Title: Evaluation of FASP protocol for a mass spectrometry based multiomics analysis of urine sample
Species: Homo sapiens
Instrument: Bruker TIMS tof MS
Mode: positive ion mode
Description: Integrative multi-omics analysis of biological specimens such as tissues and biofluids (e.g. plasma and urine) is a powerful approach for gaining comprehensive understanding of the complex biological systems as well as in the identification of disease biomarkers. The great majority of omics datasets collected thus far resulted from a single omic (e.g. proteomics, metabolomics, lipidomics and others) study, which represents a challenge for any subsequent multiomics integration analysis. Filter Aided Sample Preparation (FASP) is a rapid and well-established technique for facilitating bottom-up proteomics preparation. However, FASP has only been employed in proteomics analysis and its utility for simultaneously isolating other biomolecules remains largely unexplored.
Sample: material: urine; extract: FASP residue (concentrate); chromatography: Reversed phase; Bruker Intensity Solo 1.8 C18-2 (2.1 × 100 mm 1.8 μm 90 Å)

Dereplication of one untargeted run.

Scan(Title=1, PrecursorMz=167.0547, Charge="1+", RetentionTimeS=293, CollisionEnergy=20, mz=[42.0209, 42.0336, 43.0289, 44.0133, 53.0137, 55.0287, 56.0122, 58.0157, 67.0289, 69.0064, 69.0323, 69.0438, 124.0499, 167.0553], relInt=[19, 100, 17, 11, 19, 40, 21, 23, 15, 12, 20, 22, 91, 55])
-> The ion is C6H7N4O2+. (p = 1.00)

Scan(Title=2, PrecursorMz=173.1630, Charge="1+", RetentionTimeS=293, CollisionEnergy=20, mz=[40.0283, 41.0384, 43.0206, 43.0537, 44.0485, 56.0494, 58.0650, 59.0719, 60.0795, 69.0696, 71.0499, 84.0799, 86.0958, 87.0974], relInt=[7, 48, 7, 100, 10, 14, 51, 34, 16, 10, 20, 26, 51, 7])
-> The ion is C9H21N2O+. (p = 0.98)

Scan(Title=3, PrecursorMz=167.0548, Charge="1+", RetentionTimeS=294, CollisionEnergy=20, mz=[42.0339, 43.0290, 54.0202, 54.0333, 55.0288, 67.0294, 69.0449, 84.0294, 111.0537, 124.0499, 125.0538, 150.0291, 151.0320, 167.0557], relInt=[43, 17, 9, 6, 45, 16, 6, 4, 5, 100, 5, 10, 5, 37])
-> The ion is C6H7N4O2+. Class: Imidazopyrimidines. (p = 1.00)

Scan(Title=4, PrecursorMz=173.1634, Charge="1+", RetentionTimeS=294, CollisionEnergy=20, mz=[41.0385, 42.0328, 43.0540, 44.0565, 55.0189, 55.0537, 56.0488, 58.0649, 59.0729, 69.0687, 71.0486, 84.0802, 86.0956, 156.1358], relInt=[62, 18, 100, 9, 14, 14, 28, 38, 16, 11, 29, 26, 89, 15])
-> Fragments: 86.0956 C5H12N+, 58.0649 C3H8N+, 43.0540 C3H7+, 41.0385 C3H5+. The ion is C9H21N2O+. (p = 0.98)

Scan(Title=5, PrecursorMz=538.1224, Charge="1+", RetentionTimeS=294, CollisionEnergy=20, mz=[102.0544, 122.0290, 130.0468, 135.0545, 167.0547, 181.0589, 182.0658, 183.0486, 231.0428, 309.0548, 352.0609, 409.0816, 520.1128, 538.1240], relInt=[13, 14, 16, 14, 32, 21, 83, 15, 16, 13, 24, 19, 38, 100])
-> Fragments: 520.1128 C25H17F3N7OS+, 182.0658 C6H8N5O2+, 167.0547 C6H7N4O2+, 102.0544 C4H8NO2+. C25H19F3N7O2S+ fits the precursor and fragments; [M+H]+ of C25H18F3N7O2S. Structure not assigned.

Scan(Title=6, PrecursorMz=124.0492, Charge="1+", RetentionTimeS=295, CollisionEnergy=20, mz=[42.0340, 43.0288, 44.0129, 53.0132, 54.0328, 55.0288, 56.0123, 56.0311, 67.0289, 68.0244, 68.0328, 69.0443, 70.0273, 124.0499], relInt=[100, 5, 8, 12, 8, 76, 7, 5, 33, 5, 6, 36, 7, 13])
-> The ion is C5H6N3O+. (p = 1.00)

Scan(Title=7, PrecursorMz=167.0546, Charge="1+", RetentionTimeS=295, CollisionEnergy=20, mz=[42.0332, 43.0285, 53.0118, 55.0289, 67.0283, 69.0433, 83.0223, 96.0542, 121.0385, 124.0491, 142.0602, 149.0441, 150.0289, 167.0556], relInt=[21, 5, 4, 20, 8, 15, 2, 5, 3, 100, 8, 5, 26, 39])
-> The ion is C6H7N4O2+. (p = 1.00)

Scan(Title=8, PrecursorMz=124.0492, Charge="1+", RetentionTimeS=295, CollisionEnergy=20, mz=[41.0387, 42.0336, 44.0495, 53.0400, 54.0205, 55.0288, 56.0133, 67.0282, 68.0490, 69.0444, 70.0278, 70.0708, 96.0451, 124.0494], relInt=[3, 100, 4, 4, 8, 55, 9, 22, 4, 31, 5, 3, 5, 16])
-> Peaks explained: 55.0288 C2H3N2+, 42.0336 C2H4N+. The ion is C5H6N3O+. (p = 1.00)

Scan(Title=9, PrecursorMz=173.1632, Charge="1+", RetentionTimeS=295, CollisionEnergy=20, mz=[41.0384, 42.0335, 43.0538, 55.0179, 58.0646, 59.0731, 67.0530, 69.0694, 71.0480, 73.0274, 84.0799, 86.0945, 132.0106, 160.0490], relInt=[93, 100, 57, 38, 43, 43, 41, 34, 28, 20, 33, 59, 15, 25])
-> Fragments: 67.0530 C5H7+, 58.0646 C3H8N+, 55.0179 C3H3O+, 43.0538 C3H7+, 42.0335 C2H4N+, 41.0384 C3H5+. The ion is C9H21N2O+. (p = 0.98)

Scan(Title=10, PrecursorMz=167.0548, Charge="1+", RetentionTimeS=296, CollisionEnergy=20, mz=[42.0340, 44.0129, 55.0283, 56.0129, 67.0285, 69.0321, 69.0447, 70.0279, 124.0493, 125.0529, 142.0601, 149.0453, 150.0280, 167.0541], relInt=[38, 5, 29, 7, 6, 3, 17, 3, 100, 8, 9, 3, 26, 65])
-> Assigned ions: 124.0493 C5H6N3O+, 42.0340 C2H4N+. The ion is C6H7N4O2+. (p = 1.00)

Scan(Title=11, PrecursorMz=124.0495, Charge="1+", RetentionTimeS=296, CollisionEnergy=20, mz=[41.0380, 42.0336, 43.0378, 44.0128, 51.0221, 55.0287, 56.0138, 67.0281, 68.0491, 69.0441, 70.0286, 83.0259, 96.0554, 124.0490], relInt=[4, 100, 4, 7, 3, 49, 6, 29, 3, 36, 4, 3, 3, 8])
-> The ion is C5H6N3O+. (p = 1.00) Possibly an in-source product of 7.

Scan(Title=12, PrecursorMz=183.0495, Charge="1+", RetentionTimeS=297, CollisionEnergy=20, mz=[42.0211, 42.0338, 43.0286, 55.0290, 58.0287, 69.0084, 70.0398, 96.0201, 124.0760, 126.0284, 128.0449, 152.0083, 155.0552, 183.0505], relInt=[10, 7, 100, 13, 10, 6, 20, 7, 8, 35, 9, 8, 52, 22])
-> Level 3: C6H6N4O3 | [M+H]+ | 1-methyluric acid or isomer | Cn1c(=O)[nH]c2[nH]c(=O)[nH]c2c1=O

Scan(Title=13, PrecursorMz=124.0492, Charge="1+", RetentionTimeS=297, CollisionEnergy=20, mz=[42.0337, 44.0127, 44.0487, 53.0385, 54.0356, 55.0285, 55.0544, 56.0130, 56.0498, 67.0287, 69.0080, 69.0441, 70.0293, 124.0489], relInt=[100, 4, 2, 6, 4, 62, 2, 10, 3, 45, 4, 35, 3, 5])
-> The ion is C5H6N3O+. (p = 1.00)

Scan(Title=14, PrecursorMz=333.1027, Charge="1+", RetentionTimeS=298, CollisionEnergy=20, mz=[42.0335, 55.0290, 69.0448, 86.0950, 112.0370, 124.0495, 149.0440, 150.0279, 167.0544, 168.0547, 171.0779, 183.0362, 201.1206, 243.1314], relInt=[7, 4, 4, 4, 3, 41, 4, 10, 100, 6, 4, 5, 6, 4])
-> The ion is C12H13N8O4+. (p = 0.98)

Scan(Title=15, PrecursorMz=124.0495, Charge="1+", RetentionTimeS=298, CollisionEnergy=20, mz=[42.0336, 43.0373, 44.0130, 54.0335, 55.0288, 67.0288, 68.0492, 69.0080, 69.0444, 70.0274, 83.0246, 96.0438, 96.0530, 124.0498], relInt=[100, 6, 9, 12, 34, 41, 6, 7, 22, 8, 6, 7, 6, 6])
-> Likely formula C5H5N3O ([M+H]+, ion C5H6N3O+). (p = 0.96)

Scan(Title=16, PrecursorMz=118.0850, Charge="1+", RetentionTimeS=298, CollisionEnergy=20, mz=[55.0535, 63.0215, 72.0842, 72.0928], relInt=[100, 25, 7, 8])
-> The ion is C5H12NO2+. Possibly formed in the source. (p = 1.00)

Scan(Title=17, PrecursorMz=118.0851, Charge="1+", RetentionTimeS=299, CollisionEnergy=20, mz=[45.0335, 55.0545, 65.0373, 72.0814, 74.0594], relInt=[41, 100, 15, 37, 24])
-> Fragment formulas: 74.0594 C3H8NO+, 65.0373 C5H5+, 55.0545 C4H7+, 45.0335 C2H5O+. The ion is C5H12NO2+. Possibly formed in the source. (p = 1.00)

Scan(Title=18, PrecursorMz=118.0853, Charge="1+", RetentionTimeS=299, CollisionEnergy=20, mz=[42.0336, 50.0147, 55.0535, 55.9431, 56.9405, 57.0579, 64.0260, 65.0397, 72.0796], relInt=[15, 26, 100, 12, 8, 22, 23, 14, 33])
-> Fragment formulas: 72.0796 C4H10N+, 55.0535 C4H7+, 42.0336 C2H4N+. The ion is C5H12NO2+. Possibly formed in the source. (p = 1.00)

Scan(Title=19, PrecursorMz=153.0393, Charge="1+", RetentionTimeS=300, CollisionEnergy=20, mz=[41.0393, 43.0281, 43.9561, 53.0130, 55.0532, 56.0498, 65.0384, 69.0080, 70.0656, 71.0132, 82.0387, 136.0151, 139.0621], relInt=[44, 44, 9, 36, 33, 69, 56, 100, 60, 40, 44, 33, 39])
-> Main product ions: 82.0387 C3H4N3+, 71.0132 C3H3O2+, 69.0080 C2HN2O+, 53.0130 C2HN2+, 41.0393 C3H5+. The ion is C5H5N4O2+. (p = 0.93)

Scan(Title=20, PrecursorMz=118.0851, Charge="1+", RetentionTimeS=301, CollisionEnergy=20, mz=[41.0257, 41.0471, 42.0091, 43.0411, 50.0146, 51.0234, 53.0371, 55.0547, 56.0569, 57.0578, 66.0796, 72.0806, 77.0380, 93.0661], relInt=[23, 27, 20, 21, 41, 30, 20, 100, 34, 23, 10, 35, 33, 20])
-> Peaks explained: 72.0806 C4H10N+, 55.0547 C4H7+. The ion is C5H12NO2+. Possibly formed in the source. (p = 0.98)

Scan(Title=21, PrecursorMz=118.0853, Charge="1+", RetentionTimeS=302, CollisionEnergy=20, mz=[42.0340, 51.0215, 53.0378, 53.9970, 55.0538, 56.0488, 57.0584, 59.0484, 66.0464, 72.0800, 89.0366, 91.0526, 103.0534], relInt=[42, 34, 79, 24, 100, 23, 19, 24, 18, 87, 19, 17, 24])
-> The ion is C5H12NO2+. Possibly formed in the source. (p = 0.99)

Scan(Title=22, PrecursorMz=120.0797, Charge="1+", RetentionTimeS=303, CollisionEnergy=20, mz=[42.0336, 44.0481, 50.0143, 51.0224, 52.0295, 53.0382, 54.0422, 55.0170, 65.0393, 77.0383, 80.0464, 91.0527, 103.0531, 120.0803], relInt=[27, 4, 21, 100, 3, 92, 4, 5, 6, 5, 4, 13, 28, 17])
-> The ion is C8H10N+. (p = 1.00)

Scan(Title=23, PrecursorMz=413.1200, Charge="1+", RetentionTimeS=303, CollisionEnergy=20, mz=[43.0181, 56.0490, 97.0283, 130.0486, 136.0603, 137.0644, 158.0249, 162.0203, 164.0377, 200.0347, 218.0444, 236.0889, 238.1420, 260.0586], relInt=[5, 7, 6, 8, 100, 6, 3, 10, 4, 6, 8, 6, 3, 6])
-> Likely formula C15H20N6O6S ([M+H]+, ion C15H21N6O6S+). Class: 5'-deoxyribonucleosides. (p = 0.94).
Candidates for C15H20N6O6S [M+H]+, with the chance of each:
  CC(=O)NC(CSCC1OC(n2cnc3c(N)ncnc32)C(O)C1O)C(=O)O (in silico), p=0.22
  not listed, p=0.78

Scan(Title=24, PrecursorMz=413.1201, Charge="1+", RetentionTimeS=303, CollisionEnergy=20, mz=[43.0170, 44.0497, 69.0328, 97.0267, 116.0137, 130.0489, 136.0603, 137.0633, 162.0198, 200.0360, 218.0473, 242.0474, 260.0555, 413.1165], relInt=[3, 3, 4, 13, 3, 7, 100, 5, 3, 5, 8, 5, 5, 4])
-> Fragments: 242.0474 C10H12NO4S+, 130.0489 C5H8NO3+. Likely formula C15H20N6O6S ([M+H]+, ion C15H21N6O6S+). (p = 0.94).
Candidates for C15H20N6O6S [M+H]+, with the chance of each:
  CC(=O)NC(CSCC1OC(n2cnc3c(N)ncnc32)C(O)C1O)C(=O)O (in silico), p=0.22
  not listed, p=0.78

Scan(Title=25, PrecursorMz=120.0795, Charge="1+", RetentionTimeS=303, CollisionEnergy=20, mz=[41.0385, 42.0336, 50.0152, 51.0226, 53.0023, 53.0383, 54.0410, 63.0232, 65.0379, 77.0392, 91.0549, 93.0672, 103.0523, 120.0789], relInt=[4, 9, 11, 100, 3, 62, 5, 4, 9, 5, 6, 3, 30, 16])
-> Fragment formulas: 65.0379 C5H5+, 53.0383 C4H5+, 51.0226 C4H3+. The ion is C8H10N+. (p = 1.00)

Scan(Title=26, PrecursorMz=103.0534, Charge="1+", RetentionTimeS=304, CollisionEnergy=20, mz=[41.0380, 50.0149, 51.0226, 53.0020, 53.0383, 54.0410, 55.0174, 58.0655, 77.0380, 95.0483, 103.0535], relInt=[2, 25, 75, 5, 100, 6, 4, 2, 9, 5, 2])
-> Main product ions: 77.0380 C6H5+, 53.0383 C4H5+, 51.0226 C4H3+. Best ion formula, uncertain: C8H7+. (p = 0.68)

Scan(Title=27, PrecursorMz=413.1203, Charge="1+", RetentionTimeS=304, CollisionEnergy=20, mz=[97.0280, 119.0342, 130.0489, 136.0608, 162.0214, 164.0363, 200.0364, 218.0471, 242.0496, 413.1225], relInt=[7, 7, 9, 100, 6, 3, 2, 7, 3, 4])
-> Likely formula C15H20N6O6S ([M+H]+, ion C15H21N6O6S+). (p = 0.96).
Candidates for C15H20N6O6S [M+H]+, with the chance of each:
  CC(=O)NC(CSCC1OC(n2cnc3c(N)ncnc32)C(O)C1O)C(=O)O (in silico), p=0.22
  not listed, p=0.78

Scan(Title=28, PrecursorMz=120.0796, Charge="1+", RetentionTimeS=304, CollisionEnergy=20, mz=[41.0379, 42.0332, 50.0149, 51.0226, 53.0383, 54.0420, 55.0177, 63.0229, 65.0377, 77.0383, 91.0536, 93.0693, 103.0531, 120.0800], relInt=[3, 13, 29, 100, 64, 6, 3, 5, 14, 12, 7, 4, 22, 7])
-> The ion is C8H10N+. (p = 1.00)

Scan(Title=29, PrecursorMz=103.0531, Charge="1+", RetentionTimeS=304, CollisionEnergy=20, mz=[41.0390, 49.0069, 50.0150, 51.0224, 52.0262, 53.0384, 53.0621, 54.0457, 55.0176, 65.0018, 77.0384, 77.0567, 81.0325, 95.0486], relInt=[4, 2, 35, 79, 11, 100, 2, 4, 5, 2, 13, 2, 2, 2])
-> Best ion formula, uncertain: C8H7+. (p = 0.68)

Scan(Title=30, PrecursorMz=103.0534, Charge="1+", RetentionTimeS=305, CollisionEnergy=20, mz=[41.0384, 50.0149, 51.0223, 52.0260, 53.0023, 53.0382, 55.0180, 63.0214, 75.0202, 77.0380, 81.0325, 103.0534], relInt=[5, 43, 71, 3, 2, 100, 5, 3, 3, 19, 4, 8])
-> Fragments: 77.0380 C6H5+, 53.0382 C4H5+, 51.0223 C4H3+. Best ion formula, uncertain: C8H7+. (p = 0.68)

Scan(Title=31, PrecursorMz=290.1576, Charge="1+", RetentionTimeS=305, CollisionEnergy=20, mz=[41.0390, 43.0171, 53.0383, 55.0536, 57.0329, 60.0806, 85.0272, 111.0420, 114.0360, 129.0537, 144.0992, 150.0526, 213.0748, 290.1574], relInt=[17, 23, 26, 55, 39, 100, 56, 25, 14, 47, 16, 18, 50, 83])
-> Main product ions: 213.0748 C10H13O5+, 129.0537 C6H9O3+, 85.0272 C4H5O2+, 60.0806 C3H10N+, 57.0329 C3H5O+, 55.0536 C4H7+. acylcarnitine; CAR 6:1;O2; C13H23NO6; [M+H]+.

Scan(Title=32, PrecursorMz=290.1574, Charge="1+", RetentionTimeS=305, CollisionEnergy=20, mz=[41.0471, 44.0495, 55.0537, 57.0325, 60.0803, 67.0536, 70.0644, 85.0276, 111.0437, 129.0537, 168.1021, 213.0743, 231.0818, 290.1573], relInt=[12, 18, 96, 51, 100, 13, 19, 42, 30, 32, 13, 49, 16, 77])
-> Level 3: CAR 6:1;O2 | C13H23NO6 | [M+H]+. Only the carbons, unsaturation and extra oxygens of the chain are known.

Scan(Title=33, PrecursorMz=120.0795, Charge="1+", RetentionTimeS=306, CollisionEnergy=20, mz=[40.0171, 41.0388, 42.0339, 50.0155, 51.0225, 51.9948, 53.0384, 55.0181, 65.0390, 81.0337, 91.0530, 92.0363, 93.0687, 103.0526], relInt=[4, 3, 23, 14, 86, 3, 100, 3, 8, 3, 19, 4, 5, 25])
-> Assigned ions: 103.0526 C8H7+, 53.0384 C4H5+, 51.0225 C4H3+, 42.0339 C2H4N+. The ion is C8H10N+. (p = 1.00)
